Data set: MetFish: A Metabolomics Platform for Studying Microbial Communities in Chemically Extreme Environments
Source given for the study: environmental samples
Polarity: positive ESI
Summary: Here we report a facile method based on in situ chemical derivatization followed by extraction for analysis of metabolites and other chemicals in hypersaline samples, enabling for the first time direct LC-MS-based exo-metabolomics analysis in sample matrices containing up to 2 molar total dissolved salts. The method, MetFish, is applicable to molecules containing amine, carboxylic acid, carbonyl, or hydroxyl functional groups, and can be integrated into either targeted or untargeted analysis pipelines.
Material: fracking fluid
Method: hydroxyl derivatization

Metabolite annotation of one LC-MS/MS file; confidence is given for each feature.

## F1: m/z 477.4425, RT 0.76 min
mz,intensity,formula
57.046,6,C2H5N2+
57.071,3,C4H9+
69.071,2,C5H9+
79.055,2,C6H7+
81.071,51,C6H9+
98.097,22,C6H12N+
380.353,11,C24H46NO2+
421.380,4,C26H49N2O2+
460.417,9,C30H54NO2+
460.490,5,
477.442,100,C30H57N2O2+ precursor
Identity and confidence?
Best ion formula, uncertain: C30H57N2O2+. (p = 0.77)

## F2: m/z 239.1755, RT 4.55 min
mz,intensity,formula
105.034,2,C7H5O+
123.117,45,C9H15+
124.121,2,
163.076,2,
166.087,33,C9H12NO2+
222.150,3,C13H20NO2+
239.176,100,C13H23N2O2+ precursor
Which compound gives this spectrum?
C13H23N2O2+; most likely C13H22N2O2 as [M+H]+. No structure assigned. (p = 0.96).
Chance of each structure for C13H22N2O2 [M+H]+: 1-(2,2,6,6-tetramethylpiperidin-4-yl)pyrrolidine-2,5-dione, CC1(C)CC(N2C(=O)CCC2=O)CC(C)(C)N1: 0.30 | 1-(2,2,6,6-tetramethylpiperidin-4-yl)pyrrolidine-2,4-dione, CC1(C)CC(N2CC(=O)CC2=O)CC(C)(C)N1: 0.12 | 3-(2,2,6,6-tetramethylpiperidin-4-yl)pyrrolidine-2,5-dione, CC1(C)CC(C2CC(=O)NC2=O)CC(C)(C)N1: 0.04 | not listed: 0.54

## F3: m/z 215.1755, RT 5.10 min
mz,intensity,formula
58.066,8,C3H8N+
74.061,100,C3H8NO+
123.117,9,C9H15+
126.092,13,C7H12NO+
138.128,8,C9H16N+
156.139,6,C9H18NO+
182.155,6,
215.176,89,C11H23N2O2+ precursor
Best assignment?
C11H23N2O2+; most likely C11H22N2O2 as [M+H]+. No structure assigned. Class: Piperidines. (p = 0.98).
Chance of each structure for C11H22N2O2 [M+H]+: N-(1-hydroxy-2,2,6,6-tetramethylpiperidin-4-yl)acetamide, CC(=O)NC1CC(C)(C)N(O)C(C)(C)C1: 0.42 | N-(1-hydroxy-2,2,6,6-tetramethylpiperidin-3-yl)acetamide, CC(=O)NC1CCC(C)(C)N(O)C1(C)C: 0.17 | CC(=O)NCC1CC(C)(C)N(O)C1(C)C: 0.06 | N-(1-hydroxy-2,2,3,3-tetramethylpiperidin-4-yl)acetamide, CC(=O)NC1CCN(O)C(C)(C)C1(C)C: 0.06 | N-(1-hydroxy-2,2,4,6-tetramethylpiperidin-4-yl)acetamide, CC(=O)NC1(C)CC(C)N(O)C(C)(C)C1: 0.05 | not listed: 0.24

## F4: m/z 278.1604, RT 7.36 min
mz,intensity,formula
57.034,10,C3H5O+
59.050,7,C3H7O+
69.071,12,C5H9+
71.050,15,C4H7O+
97.066,84,C6H9O+
101.060,16,C5H9O2+
109.065,16,C7H9O+
111.045,8,C6H7O2+
115.076,100,C6H11O2+
116.079,5,
123.081,11,C8H11O+
125.060,24,C7H9O2+
127.076,8,C7H11O2+
135.045,5,C8H7O2+
149.024,11,C8H5O3+
165.092,8,C10H13O2+
169.086,29,C9H13O3+
190.036,7,
Best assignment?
C12H24NO6+; most likely C12H20O6 as [M+NH4]+. No structure assigned. (p = 0.90)

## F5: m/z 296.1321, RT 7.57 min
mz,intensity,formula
148.113,4,C10H14N+
162.092,6,C10H12NO+
176.108,100,C11H14NO+
177.113,10,
208.080,10,C11H14NOS+
296.133,10,C15H22NO3S+ precursor
Annotation?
Best ion formula, uncertain: C15H22NO3S+. (p = 0.69)

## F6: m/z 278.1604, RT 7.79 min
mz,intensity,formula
55.055,6,C4H7+
57.034,8,C3H5O+
59.050,7,C3H7O+
69.071,15,C5H9+
71.050,15,C4H7O+
97.066,93,C6H9O+
101.060,16,C5H9O2+
109.065,11,C7H9O+
115.076,100,C6H11O2+
123.081,10,C8H11O+
125.060,28,C7H9O2+
143.071,7,C7H11O3+
149.024,19,C8H5O3+
165.091,6,C10H13O2+
169.086,18,C9H13O3+
176.108,7,C11H14NO+
190.036,5,
206.119,5,C12H16NO2+
Identity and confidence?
C12H24NO6+; most likely C12H20O6 as [M+NH4]+. No structure assigned. (p = 0.90)

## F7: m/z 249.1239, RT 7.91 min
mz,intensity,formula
56.051,4,C3H6N+
72.045,87,C3H6NO+
85.066,6,C5H9O+
97.066,10,C6H9O+
99.045,5,C5H7O2+
99.081,6,C6H11O+
113.060,13,C6H9O2+
121.029,23,C7H5O2+
134.061,67,C8H8NO+
160.076,6,C10H10NO+
161.097,7,C11H13O+
171.066,4,
176.071,5,C10H10NO2+
179.119,99,C10H15N2O+
180.122,6,
204.066,100,C11H10NO3+
205.070,8,
249.125,52,C13H17N2O3+ precursor
Annotation?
C13H17N2O3+; most likely C13H16N2O3 as [M+H]+. No structure assigned. Class: Benzene and substituted derivatives. (p = 0.98)

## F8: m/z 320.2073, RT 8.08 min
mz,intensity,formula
59.050,5,C3H7O+
95.086,5,C7H11+
97.066,12,C6H9O+
99.045,6,C5H7O2+
99.081,17,C6H11O+
101.060,15,C5H9O2+
107.086,5,C8H11+
109.065,8,C7H9O+
111.081,11,C7H11O+
113.060,100,C6H9O2+
115.076,9,C6H11O2+
123.081,19,C8H11O+
127.076,13,C7H11O2+
130.160,20,
139.076,10,C8H11O2+
155.053,29,
169.086,7,C9H13O3+
173.064,7,
What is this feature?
C15H30NO6+; most likely C15H26O6 as [M+NH4]+. No structure assigned. (p = 0.94).
Chance of each structure for C15H26O6 [M+NH4]+: CC1(C)OCC(C2OC(C)(C)OC2C2COC(C)(C)O2)O1: 0.21 | not listed: 0.79

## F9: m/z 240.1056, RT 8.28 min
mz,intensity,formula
89.060,12,
107.074,6,
121.089,3,
123.081,4,C8H11O+
133.086,3,
138.037,4,C7H8NS+
152.053,13,C8H10NS+
153.061,4,
225.082,58,C11H15NO2S+•
226.086,3,
240.106,100,C12H18NO2S+ precursor
Identity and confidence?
C12H18NO2S+; most likely C12H17NO2S as [M+H]+. No structure assigned. (p = 0.99)

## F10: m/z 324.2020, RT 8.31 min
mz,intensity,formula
55.055,20,C4H7+
57.034,16,C3H5O+
59.050,30,C3H7O+
69.071,23,C5H9+
71.050,18,C4H7O+
88.022,21,
95.086,86,C7H11+
97.066,100,C6H9O+
99.045,30,C5H7O2+
101.060,56,C5H9O2+
111.081,24,C7H11O+
113.060,68,C6H9O2+
123.081,47,C8H11O+
131.071,97,C6H11O3+
137.096,16,C9H13O+
178.050,16,
295.107,16,
310.132,20,
Annotation?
C14H30NO7+; most likely C14H26O7 as [M+NH4]+. No structure assigned. (p = 0.91)

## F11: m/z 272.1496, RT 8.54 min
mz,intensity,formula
97.066,7,C6H9O+
101.060,10,C5H9O2+
109.065,19,C7H9O+
111.045,100,C6H7O2+
113.060,11,C6H9O2+
121.102,18,C9H13+
123.081,14,C8H11O+
123.118,9,C9H15+
127.076,7,C7H11O2+
135.117,12,C10H15+
139.112,11,C9H15O+
167.107,97,C10H15O2+
191.107,8,C12H15O2+
209.118,20,C12H17O3+
219.102,14,C13H15O3+
237.113,13,C13H17O4+
254.105,7,
255.124,16,C13H19O5+
Annotation?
The ion is C13H22NO5+. (p = 1.00)

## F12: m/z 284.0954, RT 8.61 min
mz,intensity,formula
89.060,11,C4H9O2+
181.020,19,C8H7NO2S+•
196.043,100,C9H10NO2S+
197.047,5,
225.004,13,
266.086,7,C13H16NO3S+
Best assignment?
C13H18NO4S+; most likely C13H17NO4S as [M+H]+. No structure assigned. (p = 0.90)
